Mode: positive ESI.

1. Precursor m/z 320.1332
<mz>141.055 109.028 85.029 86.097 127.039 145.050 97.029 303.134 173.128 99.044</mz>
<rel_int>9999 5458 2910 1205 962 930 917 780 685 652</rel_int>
Ion C13H22NO8+, likely [M+NH4]+ of C13H18O8; structure open. RT 29 s.
Structure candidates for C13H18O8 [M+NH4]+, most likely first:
Methoxybenzenediol + O-Hex, COc1cc(O)ccc1OC1OC(CO)C(O)C(O)C1O 0.26
COc1cc(O)cc(OC2OC(CO)C(O)C(O)C2O)c1 0.13
Tachioside, COc1cc(OC2OC(CO)C(O)C(O)C2O)ccc1O 0.12
COc1ccc(O)c(OC2OC(CO)C(O)C(O)C2O)c1 0.07
COc1c(O)cccc1OC1OC(CO)C(O)C(O)C1O 0.06
none of these 0.36
Peak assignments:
85.029 = C4H5O2+
97.029 = C5H5O2+
99.044 = C5H7O2+
109.028 = C6H5O2+
127.039 = C6H7O3+
141.055 = C7H9O3+
145.050 = C6H9O4+

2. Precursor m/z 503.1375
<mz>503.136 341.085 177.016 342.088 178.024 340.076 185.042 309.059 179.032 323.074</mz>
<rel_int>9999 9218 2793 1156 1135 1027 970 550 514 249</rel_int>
Ion C19H28NaO14+, likely [M+Na]+ of C19H28O14; structure open. RT 26 s.
Structure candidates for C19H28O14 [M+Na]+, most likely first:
COc1cc(O)cc(OC2OC(CO)C(O)C(O)C2O)c1OC1OC(CO)C(O)C(O)C1O (in silico) 0.11
COc1c(OC2OC(CO)C(O)C(O)C2O)ccc(OC2OC(CO)C(O)C(O)C2O)c1O (in silico) 0.04
COc1cc(OC2OC(CO)C(O)C(O)C2O)cc(O)c1OC1OC(CO)C(O)C(O)C1O (in silico) 0.04
none of these 0.81
Peak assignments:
177.016 = C7H6NaO4+
178.024 = C7H7NaO4+•
179.032 = C7H8NaO4+
185.042 = C6H10NaO5+
309.059 = C12H14NaO8+
340.076 = C13H17NaO9+•
341.085 = C13H18NaO9+
503.136 = precursor

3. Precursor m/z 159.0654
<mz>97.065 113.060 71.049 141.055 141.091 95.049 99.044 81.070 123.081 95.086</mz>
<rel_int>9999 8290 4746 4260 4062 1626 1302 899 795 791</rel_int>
Composition C7H11O4+; not identified further. RT 41 s.
Peak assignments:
71.049 = C4H7O+ (loss of C3H4O3)
81.070 = C6H9+ (loss of CH2O4)
95.049 = C6H7O+ (loss of CH2O2 + H2O)
97.065 = C6H9O+ (loss of CH2O3)
99.044 = C5H7O2+ (loss of C2H4O2)
113.060 = C6H9O2+ (loss of CH2O2)
141.055 = C7H9O3+ (loss of H2O)

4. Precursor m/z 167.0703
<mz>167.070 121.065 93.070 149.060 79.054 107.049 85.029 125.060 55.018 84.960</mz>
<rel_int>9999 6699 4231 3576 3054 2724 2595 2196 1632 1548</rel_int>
Composition C9H11O3+; not identified further. RT 40 s.
Peak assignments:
55.018 = C3H3O+
79.054 = C6H7+ (loss of C3H4O3)
85.029 = C4H5O2+ (loss of C5H6O)
93.070 = C7H9+ (loss of C2H2O3)
107.049 = C7H7O+ (loss of C2H4O2)
121.065 = C8H9O+ (loss of CH2O2)
125.060 = C7H9O2+ (loss of C2H2O)
149.060 = C9H9O2+ (loss of H2O)
167.070 = precursor

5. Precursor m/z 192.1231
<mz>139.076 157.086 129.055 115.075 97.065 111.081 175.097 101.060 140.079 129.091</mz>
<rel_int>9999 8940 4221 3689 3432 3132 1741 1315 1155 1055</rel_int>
Composition C8H18NO4+; not identified further. RT 29 s.
Peak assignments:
97.065 = C6H9O+ (loss of C2H9NO3)
101.060 = C5H9O2+ (loss of C3H9NO2)
111.081 = C7H11O+ (loss of CH7NO3)
115.075 = C6H11O2+ (loss of C2H7NO2)
129.055 = C6H9O3+ (loss of C2H9NO)
129.091 = C7H13O2+ (loss of CH5NO2)
139.076 = C8H11O2+ (loss of 2 H2O + NH3)
157.086 = C8H13O3+ (loss of H2O + NH3)
175.097 = C8H15O4+ (loss of NH3)

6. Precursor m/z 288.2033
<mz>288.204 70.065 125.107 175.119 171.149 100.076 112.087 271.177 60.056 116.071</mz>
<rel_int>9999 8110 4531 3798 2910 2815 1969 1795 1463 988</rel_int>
Ion C12H26N5O3+, likely [M+H]+ of C12H25N5O3; structure open. RT 24 s.
Peak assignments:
70.065 = C4H8N+
100.076 = C5H10NO+
112.087 = C5H10N3+
116.071 = C5H10NO2+
171.149 = C9H19N2O+
175.119 = C6H15N4O2+
271.177 = C12H23N4O3+ (loss of NH3)
288.204 = precursor

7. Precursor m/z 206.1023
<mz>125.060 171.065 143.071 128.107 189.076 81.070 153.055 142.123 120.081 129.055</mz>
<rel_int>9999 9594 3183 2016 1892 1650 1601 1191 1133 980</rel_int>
Composition C8H16NO5+; not identified further. RT 30 s.
Peak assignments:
81.070 = C6H9+
125.060 = C7H9O2+ (loss of CH7NO3)
129.055 = C6H9O3+ (loss of C2H7NO2)
143.071 = C7H11O3+ (loss of CH5NO2)
153.055 = C8H9O3+ (loss of 2 H2O + NH3)
171.065 = C8H11O4+ (loss of H2O + NH3)
189.076 = C8H13O5+ (loss of NH3)

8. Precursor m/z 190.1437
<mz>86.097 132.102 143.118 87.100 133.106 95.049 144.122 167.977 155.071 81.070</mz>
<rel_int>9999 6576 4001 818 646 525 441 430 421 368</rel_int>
Ion C9H20NO3+, likely [M+H]+ of C9H19NO3; structure open. RT 37 s.
Structure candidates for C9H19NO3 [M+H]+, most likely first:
CC(C)CC(NC(C)CO)C(=O)O 0.18
CCC(O)NC(CC(C)C)C(=O)O (in silico) 0.03
none of these 0.79
Peak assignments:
86.097 = C5H12N+
95.049 = C6H7O+ (loss of C3H13NO2)
132.102 = C6H14NO2+ (loss of C3H6O)

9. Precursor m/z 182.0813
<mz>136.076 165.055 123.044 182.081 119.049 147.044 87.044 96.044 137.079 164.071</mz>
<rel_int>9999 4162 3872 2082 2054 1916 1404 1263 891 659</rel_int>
Level 3: C9H11NO3 | [M+H]+ | Tyrosine or isomer | NC(Cc1ccc(O)cc1)C(=O)O. RT 21 s.
Peak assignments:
119.049 = C8H7O+ (loss of CH5NO2)
123.044 = C7H7O2+ (loss of C2H5NO)
136.076 = C8H10NO+ (loss of CH2O2)
147.044 = C9H7O2+ (loss of H2O + NH3)
165.055 = C9H9O3+ (loss of NH3)
182.081 = precursor

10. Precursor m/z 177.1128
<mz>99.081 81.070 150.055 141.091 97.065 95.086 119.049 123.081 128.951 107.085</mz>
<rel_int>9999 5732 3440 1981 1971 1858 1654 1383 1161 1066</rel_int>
Ion C8H17O4+, likely [M+H]+ of C8H16O4; structure open. RT 59 s.
Peak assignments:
81.070 = C6H9+ (loss of C2H8O4)
95.086 = C7H11+ (loss of CH6O4)
97.065 = C6H9O+ (loss of C2H8O3)
99.081 = C6H11O+ (loss of C2H6O3)
141.091 = C8H13O2+ (loss of 2 H2O)

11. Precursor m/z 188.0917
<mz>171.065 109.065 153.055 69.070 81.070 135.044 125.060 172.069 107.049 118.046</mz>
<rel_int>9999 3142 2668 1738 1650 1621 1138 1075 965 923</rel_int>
Ion C8H14NO4+, likely [M+NH4]+ of C8H10O4; structure open. RT 56 s.
Peak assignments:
69.070 = C5H9+
81.070 = C6H9+
107.049 = C7H7O+ (loss of CH7NO3)
109.065 = C7H9O+ (loss of CH5NO3)
125.060 = C7H9O2+ (loss of CH5NO2)
135.044 = C8H7O2+ (loss of 2 H2O + NH3)
153.055 = C8H9O3+ (loss of H2O + NH3)
171.065 = C8H11O4+ (loss of NH3)

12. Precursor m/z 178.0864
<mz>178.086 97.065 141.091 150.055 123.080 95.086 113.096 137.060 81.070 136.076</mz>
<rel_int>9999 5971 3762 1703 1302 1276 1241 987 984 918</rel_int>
Composition C10H12NO2+; not identified further. RT 44 s.
Peak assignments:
81.070 = C6H9+ (loss of C4H3NO2)
95.086 = C7H11+ (loss of C3HNO2)
97.065 = C6H9O+ (loss of C4H3NO)
136.076 = C8H10NO+ (loss of C2H2O)
137.060 = C8H9O2+ (loss of C2H3N)
150.055 = C8H8NO2+ (loss of C2H4)
178.086 = precursor

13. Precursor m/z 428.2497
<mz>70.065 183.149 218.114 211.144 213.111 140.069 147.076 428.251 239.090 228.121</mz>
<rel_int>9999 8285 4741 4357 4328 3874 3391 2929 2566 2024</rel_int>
Ion C19H34N5O6+, likely [M+H]+ of C19H33N5O6; structure open. Class: Polypeptides. RT 34 s.
Structure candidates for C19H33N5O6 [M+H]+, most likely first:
CCC(C)C(NC(=O)C1CCCN1)C(=O)NC(C)C(=O)NC(CCC(N)=O)C(=O)O (in silico) 0.09
CC(C)CC(NC(=O)C1CCCN1)C(=O)NC(C)C(=O)NC(CCC(N)=O)C(=O)O (in silico) 0.05
none of these 0.86
Peak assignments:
70.065 = C4H8N+
140.069 = C5H8N4O+•
147.076 = C5H11N2O3+
183.149 = C10H19N2O+
211.144 = C11H19N2O2+
213.111 = C9H15N3O3+•
218.114 = C8H16N3O4+
228.121 = C9H16N4O3+•
239.090 = C10H13N3O4+•
428.251 = precursor

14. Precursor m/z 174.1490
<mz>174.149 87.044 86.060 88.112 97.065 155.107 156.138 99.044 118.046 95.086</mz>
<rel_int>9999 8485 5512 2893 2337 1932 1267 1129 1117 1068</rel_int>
Ion C9H20NO2+, likely [M+H]+ of C9H19NO2; structure open. RT 58 s.
Structure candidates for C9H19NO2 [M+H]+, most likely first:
4-(pentylamino)butanoic acid, CCCCCNCCCC(=O)O 0.37
4-(3-methylbutylamino)butanoic acid, CC(C)CCNCCCC(=O)O 0.05
4-(2-methylbutylamino)butanoic acid, CCC(C)CNCCCC(=O)O 0.04
none of these 0.54
Peak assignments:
86.060 = C4H8NO+ (loss of C5H12O)
87.044 = C4H7O2+ (loss of C5H13N)
88.112 = C5H14N+ (loss of C4H6O2)
95.086 = C7H11+ (loss of C2H9NO2)
97.065 = C6H9O+ (loss of C3H11NO)
156.138 = C9H18NO+ (loss of H2O)
174.149 = precursor

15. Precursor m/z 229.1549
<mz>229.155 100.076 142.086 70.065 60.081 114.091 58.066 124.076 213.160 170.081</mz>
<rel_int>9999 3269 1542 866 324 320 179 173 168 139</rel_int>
Composition C11H21N2O3+; not identified further. RT 21 s.
Structure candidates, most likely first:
Tmap, CC(C(=O)N1CCCC1C(=O)[O-])[N+](C)(C)C as [M]+ 0.23
C[N+](C)(C)CCC(=O)N1CCCC1C(=O)O as [M]+ (in silico) 0.03
none of these 0.74
Peak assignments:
58.066 = C3H8N+
60.081 = C3H10N+
70.065 = C4H8N+
100.076 = C5H10NO+
114.091 = C6H12NO+
124.076 = C7H10NO+
142.086 = C7H12NO2+ (loss of C4H9NO)
170.081 = C8H12NO3+ (loss of C3H9N)
229.155 = precursor

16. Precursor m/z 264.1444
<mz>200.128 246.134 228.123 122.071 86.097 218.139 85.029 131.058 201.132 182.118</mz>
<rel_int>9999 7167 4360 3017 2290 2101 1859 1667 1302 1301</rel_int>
Ion C11H22NO6+, likely [M+H]+ of C11H21NO6; structure open. RT 25 s.
Structure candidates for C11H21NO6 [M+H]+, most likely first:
CC(C)CC(NCC(=O)C(O)C(O)CO)C(=O)O 0.19
CC(C)CC(NCC1(O)OCC(O)C1O)C(=O)O (in silico) 0.06
none of these 0.75
Peak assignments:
85.029 = C4H5O2+
86.097 = C5H12N+
182.118 = C10H16NO2+ (loss of CH6O4)
200.128 = C10H18NO3+ (loss of CH2O2 + H2O)
218.139 = C10H20NO4+ (loss of CH2O2)
228.123 = C11H18NO4+ (loss of 2 H2O)
246.134 = C11H20NO5+ (loss of H2O)

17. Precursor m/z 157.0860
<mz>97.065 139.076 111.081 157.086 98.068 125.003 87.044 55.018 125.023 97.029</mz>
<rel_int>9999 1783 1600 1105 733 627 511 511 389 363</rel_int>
Composition C8H13O3+; not identified further. RT 46 s.
Peak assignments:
55.018 = C3H3O+
87.044 = C4H7O2+ (loss of C4H6O)
97.065 = C6H9O+ (loss of C2H4O2)
111.081 = C7H11O+ (loss of CH2O2)
139.076 = C8H11O2+ (loss of H2O)
157.086 = precursor

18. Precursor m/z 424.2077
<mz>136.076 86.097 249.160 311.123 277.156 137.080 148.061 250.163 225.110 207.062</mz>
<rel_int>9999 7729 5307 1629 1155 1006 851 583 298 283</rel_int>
Ion C20H30N3O7+, likely [M+H]+ of C20H29N3O7; structure open. RT 59 s.
Structure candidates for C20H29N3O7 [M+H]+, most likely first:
Tyr-Leu-Glu, CC(C)CC(NC(=O)C(N)Cc1ccc(O)cc1)C(=O)NC(CCC(=O)O)C(=O)O 0.49
Tyr-Ile-Glu, CCC(C)C(NC(=O)C(N)Cc1ccc(O)cc1)C(=O)NC(CCC(=O)O)C(=O)O 0.05
none of these 0.46
Peak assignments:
86.097 = C5H12N+
136.076 = C8H10NO+
148.061 = C5H10NO4+
249.160 = C14H21N2O2+
277.156 = C15H21N2O3+
311.123 = C14H19N2O6+

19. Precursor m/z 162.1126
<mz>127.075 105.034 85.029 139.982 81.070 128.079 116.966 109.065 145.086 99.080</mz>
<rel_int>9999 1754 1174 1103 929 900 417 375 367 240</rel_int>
Ion C7H16NO3+, likely [M+NH4]+ of C7H12O3; structure open. RT 37 s.
Peak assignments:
81.070 = C6H9+ (loss of CH7NO3)
85.029 = C4H5O2+ (loss of C3H11NO)
127.075 = C7H11O2+ (loss of H2O + NH3)

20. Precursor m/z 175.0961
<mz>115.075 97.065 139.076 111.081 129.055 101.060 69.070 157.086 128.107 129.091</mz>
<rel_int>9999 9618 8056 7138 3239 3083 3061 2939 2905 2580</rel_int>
The ion is best explained as C8H15O4+. RT 29 s.
Peak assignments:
69.070 = C5H9+
97.065 = C6H9O+ (loss of C2H6O3)
101.060 = C5H9O2+ (loss of C3H6O2)
111.081 = C7H11O+ (loss of CH2O2 + H2O)
115.075 = C6H11O2+ (loss of C2H4O2)
129.055 = C6H9O3+ (loss of C2H6O)
129.091 = C7H13O2+ (loss of CH2O2)
139.076 = C8H11O2+ (loss of 2 H2O)
157.086 = C8H13O3+ (loss of H2O)

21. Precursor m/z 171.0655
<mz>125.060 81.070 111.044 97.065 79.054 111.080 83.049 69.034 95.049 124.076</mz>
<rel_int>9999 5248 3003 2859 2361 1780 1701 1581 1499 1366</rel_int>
Composition C8H11O4+; not identified further. RT 33 s.
Peak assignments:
69.034 = C4H5O+
79.054 = C6H7+ (loss of C2H4O4)
81.070 = C6H9+ (loss of C2H2O4)
83.049 = C5H7O+ (loss of C3H4O3)
95.049 = C6H7O+ (loss of C2H4O3)
97.065 = C6H9O+ (loss of C2H2O3)
111.044 = C6H7O2+ (loss of C2H4O2)
125.060 = C7H9O2+ (loss of CH2O2)

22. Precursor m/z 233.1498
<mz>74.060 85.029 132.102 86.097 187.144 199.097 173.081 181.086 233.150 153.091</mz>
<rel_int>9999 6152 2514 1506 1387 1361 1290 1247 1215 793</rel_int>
Ion C10H21N2O4+, likely [M+H]+ of C10H20N2O4; structure open. RT 38 s.
Structure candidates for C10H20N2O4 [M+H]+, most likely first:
Threonylleucine, CC(C)CC(NC(=O)C(N)C(C)O)C(=O)O 0.17
Thr-Ile, CCC(C)C(NC(=O)C(N)C(C)O)C(=O)O 0.05
none of these 0.78
Peak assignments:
74.060 = C3H8NO+
85.029 = C4H5O2+
86.097 = C5H12N+
132.102 = C6H14NO2+
153.091 = C9H13O2+ (loss of CH8N2O2)
173.081 = C8H13O4+ (loss of C2H8N2)
187.144 = C9H19N2O2+ (loss of CH2O2)
233.150 = precursor

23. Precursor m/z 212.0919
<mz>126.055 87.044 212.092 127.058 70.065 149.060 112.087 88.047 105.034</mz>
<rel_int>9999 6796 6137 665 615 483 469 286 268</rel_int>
Composition C10H14NO4+; not identified further. RT 27 s.
Structure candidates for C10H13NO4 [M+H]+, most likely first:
4-(3-hydroxy-2-methyl-4-oxo-1-pyridinyl)butanoic acid, Cc1c(O)c(=O)ccn1CCCC(=O)O 0.27
none of these 0.73
Peak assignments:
70.065 = C4H8N+
87.044 = C4H7O2+
126.055 = C6H8NO2+ (loss of C4H6O2)
149.060 = C9H9O2+ (loss of CH5NO2)
212.092 = precursor

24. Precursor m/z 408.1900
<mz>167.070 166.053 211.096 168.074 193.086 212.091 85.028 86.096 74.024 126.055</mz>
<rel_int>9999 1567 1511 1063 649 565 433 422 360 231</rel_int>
No annotation. RT 26 s.

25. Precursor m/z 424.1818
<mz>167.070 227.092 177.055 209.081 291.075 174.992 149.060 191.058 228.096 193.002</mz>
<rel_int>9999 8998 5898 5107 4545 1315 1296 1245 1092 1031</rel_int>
Composition C17H30NO11+; not identified further. RT 21 s.
Peak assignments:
149.060 = C9H9O2+
167.070 = C9H11O3+
177.055 = C10H9O3+
191.058 = C10H9NO3+•
209.081 = C11H13O4+
227.092 = C11H15O5+
291.075 = C14H13NO6+•

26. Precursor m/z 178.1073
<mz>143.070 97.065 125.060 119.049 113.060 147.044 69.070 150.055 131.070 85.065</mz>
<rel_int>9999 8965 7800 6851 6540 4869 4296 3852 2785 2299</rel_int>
Composition C7H16NO4+; not identified further. RT 26 s.
Peak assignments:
69.070 = C5H9+
85.065 = C5H9O+ (loss of C2H7NO3)
97.065 = C6H9O+ (loss of CH7NO3)
113.060 = C6H9O2+ (loss of CH7NO2)
125.060 = C7H9O2+ (loss of 2 H2O + NH3)
131.070 = C6H11O3+ (loss of CH5NO)
143.070 = C7H11O3+ (loss of H2O + NH3)

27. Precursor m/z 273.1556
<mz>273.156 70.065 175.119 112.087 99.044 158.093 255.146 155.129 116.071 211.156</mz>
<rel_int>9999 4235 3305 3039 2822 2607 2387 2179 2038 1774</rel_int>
Ion C11H21N4O4+, likely [M+H]+ of C11H20N4O4; structure open. RT 22 s.
Structure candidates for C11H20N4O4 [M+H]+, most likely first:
CC(=O)CCC(=O)NC(CCCNC(=N)N)C(=O)O (in silico) 0.12
none of these 0.88
Peak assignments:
70.065 = C4H8N+
99.044 = C5H7O2+
112.087 = C5H10N3+
116.071 = C5H10NO2+
155.129 = C7H15N4+
158.093 = C6H12N3O2+
175.119 = C6H15N4O2+ (loss of C5H6O2)
211.156 = C10H19N4O+ (loss of CH2O3)
255.146 = C11H19N4O3+ (loss of H2O)
273.156 = precursor

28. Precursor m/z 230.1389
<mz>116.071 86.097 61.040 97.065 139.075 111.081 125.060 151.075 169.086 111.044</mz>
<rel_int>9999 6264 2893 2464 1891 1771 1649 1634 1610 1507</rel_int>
Composition C11H20NO4+; not identified further. RT 58 s.
Peak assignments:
97.065 = C6H9O+
111.044 = C6H7O2+
111.081 = C7H11O+
125.060 = C7H9O2+
139.075 = C8H11O2+ (loss of C3H9NO2)
151.075 = C9H11O2+ (loss of C2H9NO2)
169.086 = C9H13O3+ (loss of C2H7NO)

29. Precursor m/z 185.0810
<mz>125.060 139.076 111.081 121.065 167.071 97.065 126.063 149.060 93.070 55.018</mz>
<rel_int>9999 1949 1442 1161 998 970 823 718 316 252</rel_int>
Composition C9H13O4+; not identified further. RT 50 s.
Peak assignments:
97.065 = C6H9O+ (loss of C3H4O3)
111.081 = C7H11O+ (loss of C2H2O3)
121.065 = C8H9O+ (loss of CH2O2 + H2O)
125.060 = C7H9O2+ (loss of C2H4O2)
139.076 = C8H11O2+ (loss of CH2O2)
149.060 = C9H9O2+ (loss of 2 H2O)
167.071 = C9H11O3+ (loss of H2O)

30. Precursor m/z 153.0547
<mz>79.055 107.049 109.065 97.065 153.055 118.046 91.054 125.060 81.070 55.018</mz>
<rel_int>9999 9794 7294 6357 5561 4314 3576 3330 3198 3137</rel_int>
Composition C8H9O3+; not identified further. RT 55 s.
Peak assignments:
55.018 = C3H3O+ (loss of C5H6O2)
79.055 = C6H7+ (loss of C2H2O3)
81.070 = C6H9+ (loss of C2O3)
91.054 = C7H7+ (loss of CH2O3)
97.065 = C6H9O+ (loss of C2O2)
107.049 = C7H7O+ (loss of CH2O2)
109.065 = C7H9O+ (loss of CO2)
125.060 = C7H9O2+ (loss of CO)
153.055 = precursor

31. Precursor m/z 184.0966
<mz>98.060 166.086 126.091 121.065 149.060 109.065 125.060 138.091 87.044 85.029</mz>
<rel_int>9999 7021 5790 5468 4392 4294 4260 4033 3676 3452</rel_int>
Composition C9H14NO3+; not identified further. RT 42 s.
Peak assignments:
85.029 = C4H5O2+ (loss of C5H9NO)
87.044 = C4H7O2+ (loss of C5H7NO)
98.060 = C5H8NO+ (loss of C4H6O2)
109.065 = C7H9O+ (loss of C2H5NO2)
121.065 = C8H9O+ (loss of CH5NO2)
125.060 = C7H9O2+ (loss of C2H5NO)
126.091 = C7H12NO+ (loss of C2H2O2)
138.091 = C8H12NO+ (loss of CH2O2)
149.060 = C9H9O2+ (loss of H2O + NH3)
166.086 = C9H12NO2+ (loss of H2O)

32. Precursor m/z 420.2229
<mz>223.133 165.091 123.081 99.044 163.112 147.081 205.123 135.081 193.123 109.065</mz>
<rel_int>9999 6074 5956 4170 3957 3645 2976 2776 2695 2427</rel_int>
Ion C19H34NO9+, likely [M+NH4]+ of C19H30O9; structure open. RT 43 s.
Peak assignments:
99.044 = C5H7O2+
109.065 = C7H9O+
147.081 = C10H11O+
163.112 = C11H15O+
165.091 = C10H13O2+
193.123 = C12H17O2+
205.123 = C13H17O2+
223.133 = C13H19O3+

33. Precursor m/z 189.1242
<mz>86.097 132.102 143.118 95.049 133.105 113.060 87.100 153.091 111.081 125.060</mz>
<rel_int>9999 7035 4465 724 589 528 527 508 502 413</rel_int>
Ion C8H17N2O3+, likely [M+H]+ of C8H16N2O3; structure open. RT 38 s.
Structure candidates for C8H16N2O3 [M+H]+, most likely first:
Gly-Ile, CCC(C)C(NC(=O)CN)C(=O)O 0.15
Gly-Leu, CC(C)CC(NC(=O)CN)C(=O)O 0.12
none of these 0.73
Peak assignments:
86.097 = C5H12N+
95.049 = C6H7O+ (loss of C2H10N2O2)
111.081 = C7H11O+ (loss of CH6N2O2)
113.060 = C6H9O2+ (loss of C2H8N2O)
125.060 = C7H9O2+ (loss of CH8N2O)
132.102 = C6H14NO2+ (loss of C2H3NO)
143.118 = C7H15N2O+ (loss of CH2O2)

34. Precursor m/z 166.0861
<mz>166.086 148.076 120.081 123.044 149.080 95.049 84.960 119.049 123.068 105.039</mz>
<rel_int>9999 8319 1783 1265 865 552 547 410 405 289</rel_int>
Ion C9H12NO2+, likely [M+H]+ of C9H11NO2; structure open. RT 21 s.
Peak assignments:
95.049 = C6H7O+ (loss of C3H5NO)
119.049 = C8H7O+ (loss of CH5NO)
120.081 = C8H10N+ (loss of CH2O2)
123.044 = C7H7O2+ (loss of C2H5N)
148.076 = C9H10NO+ (loss of H2O)
166.086 = precursor

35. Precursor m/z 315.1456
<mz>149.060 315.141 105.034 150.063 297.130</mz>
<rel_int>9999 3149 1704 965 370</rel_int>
No annotation. RT 46 s.

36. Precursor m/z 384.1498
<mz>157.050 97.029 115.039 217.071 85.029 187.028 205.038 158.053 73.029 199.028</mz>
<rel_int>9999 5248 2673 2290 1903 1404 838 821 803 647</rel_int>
Ion C14H26NO11+, likely [M+NH4]+ of C14H22O11; structure open. Class: Organooxygen compounds. RT 41 s.
Peak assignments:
73.029 = C3H5O2+
85.029 = C4H5O2+
97.029 = C5H5O2+
115.039 = C5H7O3+
157.050 = C7H9O4+
217.071 = C9H13O6+

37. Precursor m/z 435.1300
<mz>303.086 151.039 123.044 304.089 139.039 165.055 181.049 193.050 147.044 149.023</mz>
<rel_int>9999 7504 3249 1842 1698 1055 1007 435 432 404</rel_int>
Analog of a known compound (OCC1OC(Oc2cc(O)c3c(c2)OC(c2ccc(O)c(O)c2)C(O)C3)C(O)C1O); mass difference +12.0000, +C. Ion C21H23O10+, neutral C21H22O10. The formula is firmer than the structure. RT 43 s.
Peak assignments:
123.044 = C7H7O2+
139.039 = C7H7O3+
147.044 = C9H7O2+
149.023 = C8H5O3+
151.039 = C8H7O3+
165.055 = C9H9O3+
181.049 = C9H9O4+
193.050 = C10H9O4+
303.086 = C16H15O6+

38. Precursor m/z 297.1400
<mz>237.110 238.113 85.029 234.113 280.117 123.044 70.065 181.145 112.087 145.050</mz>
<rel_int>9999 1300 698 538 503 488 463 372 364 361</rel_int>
Unknown. RT 33 s.

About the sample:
Organism or sample type: Homo sapiens
Acquired on: Q Exactive
Time: day 3
Extract: ethanol-water (9:1)
Method: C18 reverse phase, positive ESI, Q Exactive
Material: oral cavity swab
Keywords: SEED, untargeted metabolomics, fecal
